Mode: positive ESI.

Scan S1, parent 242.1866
strong (>30%): 86.0967 [C5H12N+] 225.1602 [C12H21N2O2+] 242.1867 [precursor]
medium (5-30%): 83.0607 [C4H7N2+] 84.0447 [C4H6NO+] 84.0810 [C5H10N+] 141.1025 [C7H13N2O+] 197.1287 [C10H17N2O2+] 197.1651 [C11H21N2O+] 226.1637
-> Ion C12H24N3O2+, likely [M+H]+ of C12H23N3O2; structure open. (p = 0.71). It comes off at 0.7 min.
Structure candidates for C12H23N3O2 [M+H]+, most likely first: 3-(4-aminobutyl)-6-(2-methylpropyl)piperazine-2,5-dione, CC(C)CC1NC(=O)C(CCCCN)NC1=O (0.40) | 3-(4-aminobutyl)-6-[(2S)-butan-2-yl]piperazine-2,5-dione, CCC(C)C1NC(=O)C(CCCCN)NC1=O (in silico) (0.10) | not listed (0.50)

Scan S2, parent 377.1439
strong (>30%): 280.0910 [C10H15N3NaO5+] 377.1442 [precursor]
medium (5-30%): 70.0656 [C4H8N+] 86.0968 [C5H12N+] 116.0708 [C5H10NO2+] 234.0854 [C9H13N3NaO3+] 262.0806 [C10H13N3NaO4+] 263.0646 [C10H12N2NaO5+] 281.0945 341.1712
-> Ion C15H22N4NaO6+, likely [M+Na]+ of C15H22N4O6; structure open. (p = 0.95). It comes off at 0.7 min.
Structure candidates for C15H22N4O6 [M+Na]+, most likely first: NC(=O)CCC(NC(=O)C1CCC(=O)N1)C(=O)N1CCCC1C(=O)O (in silico) (0.19) | not listed (0.81)

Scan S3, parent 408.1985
strong (>30%): 96.0445 [C5H6NO+] 126.0552 [C6H8NO2+] 144.0659 [C6H10NO3+] 166.0866 [C9H12NO2+] 212.0920 [C10H14NO4+] 324.1558 [C15H22N3O5+]
medium (5-30%): 70.0656 [C4H8N+] 86.0966 [C5H12N+] 229.1188 [C10H17N2O4+] 354.1671 [C16H24N3O6+]
-> Ion C16H30N3O9+, likely [M+H]+ of C16H29N3O9; structure open. (p = 0.95). It comes off at 0.7 min.

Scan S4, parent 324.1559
strong (>30%): 70.0655 [C4H8N+] 116.0708 [C5H10NO2+] 181.0974 [C9H13N2O2+]
medium (5-30%): 84.0446 [C4H6NO+] 102.0915 [C5H12NO+] 117.0741 182.1010 209.0924 [C10H13N2O3+] 213.0484
weak (<5%): 71.0689
-> Ion C15H22N3O5+, likely [M+H]+ of C15H21N3O5; structure open. (p = 0.96). It comes off at 1.0 min.
Structure candidates, most likely first: O=C1CCC(C(=O)N2CCCC2C(=O)N2CCCC2C(=O)O)N1 as [M+H]+ (in silico) (0.23) | Glu-Pro-Pro, NC(CCC(=O)O)C(=O)N1CCCC1C(=O)N1CCCC1C(=O)O as [M+H-H2O]+ (0.05) | not listed (0.72)

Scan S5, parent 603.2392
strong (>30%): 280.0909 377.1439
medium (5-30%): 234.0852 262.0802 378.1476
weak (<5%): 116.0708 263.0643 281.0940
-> Not annotated. It comes off at 0.6 min.

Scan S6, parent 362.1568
strong (>30%): 86.0967 [C5H12N+] 88.0395 [C3H6NO2+]
medium (5-30%): 72.0812 [C4H10N+] 130.0501 [C5H8NO3+] 132.1022 [C6H14NO2+] 158.0450 [C6H8NO4+] 163.0756 [C10H11O2+] 185.0560 [C7H9N2O4+] 203.0665 [C7H11N2O5+] 231.0615 [C8H11N2O6+]
-> Ion C14H24N3O8+, likely [M+H]+ of C14H23N3O8; structure open. (p = 0.99). It comes off at 0.9 min.
Structure candidates for C14H23N3O8 [M+H]+, most likely first: Asp-Asp-Ile, CCC(C)C(NC(=O)C(CC(=O)O)NC(=O)C(N)CC(=O)O)C(=O)O (0.10) | Asp-Asp-Leu, CC(C)CC(NC(=O)C(CC(=O)O)NC(=O)C(N)CC(=O)O)C(=O)O (0.08) | not listed (0.82)

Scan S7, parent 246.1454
strong (>30%): 72.0812 [C4H10N+] 86.0967 [C5H12N+] 87.0555 [C3H7N2O+] 114.0916 [C6H12NO+] 141.1025 [C7H13N2O+] 166.0866 [C9H12NO2+] 183.1131 [C9H15N2O2+] 187.1080 [C8H15N2O3+] 212.0921 229.1187 [C10H17N2O4+]
-> Ion C10H20N3O4+, likely [M+H]+ of C10H19N3O4; structure open. (p = 0.95). It comes off at 0.6 min.
Structure candidates for C10H19N3O4 [M+H]+, most likely first: Asparaginyl-Isoleucine, CCC(C)C(NC(=O)C(N)CC(N)=O)C(=O)O (0.11) | Asn-Leu, CC(C)CC(NC(=O)C(N)CC(N)=O)C(=O)O (0.05) | not listed (0.84)

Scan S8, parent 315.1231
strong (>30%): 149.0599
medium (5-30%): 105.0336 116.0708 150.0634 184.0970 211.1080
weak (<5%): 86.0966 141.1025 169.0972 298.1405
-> No confident match or formula. It comes off at 1.0 min.

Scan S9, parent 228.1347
strong (>30%): 70.0656 [C4H8N+] 116.0708 [C5H10NO2+] 133.0320 141.1025 [C7H13N2O+] 169.0975 [C8H13N2O2+] 211.1080 [C10H15N2O3+]
medium (5-30%): 85.0399 [C3H5N2O+] 86.0966 [C5H12N+] 113.0347 [C4H5N2O2+] 212.1115
-> Composition C10H18N3O3+; not identified further. (p = 0.95). It comes off at 0.8 min.
Structure candidates for C10H17N3O3 [M+H]+, most likely first: CC(C)CC1NC(=O)C(CC(N)=O)NC1=O (0.15) | Cordycedipeptide A, CCC(C)C1NC(=O)C(CC(N)=O)NC1=O (0.08) | not listed (0.77)

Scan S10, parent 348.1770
strong (>30%): 86.0966 [C5H12N+] 201.1236 [C9H17N2O3+]
medium (5-30%): 74.0604 [C3H8NO+] 104.0531 120.0658 [C4H10NO3+] 155.1181 [C8H15N2O+] 199.0716 [C8H11N2O4+] 202.1272 215.1395 [C10H19N2O3+] 229.1187 [C10H17N2O4+]
-> Ion C14H26N3O7+, likely [M+H]+ of C14H25N3O7; structure open. (p = 0.98). It comes off at 0.9 min.
Structure candidates for C14H25N3O7 [M+H]+, most likely first: Asp-Leu-Thr, CC(C)CC(NC(=O)C(N)CC(=O)O)C(=O)NC(C(=O)O)C(C)O (0.20) | Asp-Ile-Thr, CCC(C)C(NC(=O)C(N)CC(=O)O)C(=O)NC(C(=O)O)C(C)O (0.13) | not listed (0.67)

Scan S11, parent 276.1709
strong (>30%): 84.0810 [C5H10N+] 259.1446 [C15H19N2O2+] 276.1712 [precursor]
medium (5-30%): 91.0544 [C7H7+] 120.0810 [C8H10N+] 129.1024 [C6H13N2O+] 130.0501 175.0868 [C10H11N2O+] 231.1496 [C14H19N2O+] 260.1480
-> Composition C15H22N3O2+; not identified further. (p = 1.00). It comes off at 0.7 min.
Structure candidates for C15H21N3O2 [M+H]+, most likely first: 3-(4-aminobutyl)-6-benzylpiperazine-2,5-dione, NCCCCC1NC(=O)C(Cc2ccccc2)NC1=O (0.41) | not listed (0.59)

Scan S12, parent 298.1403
strong (>30%): 116.0708 [C5H10NO2+]
medium (5-30%): 70.0656 [C4H8N+] 117.0741 155.0818 [C7H11N2O2+]
weak (<5%): 84.0446 183.0767
-> Composition C13H20N3O5+; not identified further. (p = 0.95). It comes off at 0.9 min.

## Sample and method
Organism or sample type: Mus musculus
MS platform: Q Exactive
Material: feces
Method: C18 positive mode DDA Q Exactive
Title: Maternal Infant Mouse Antibiotics
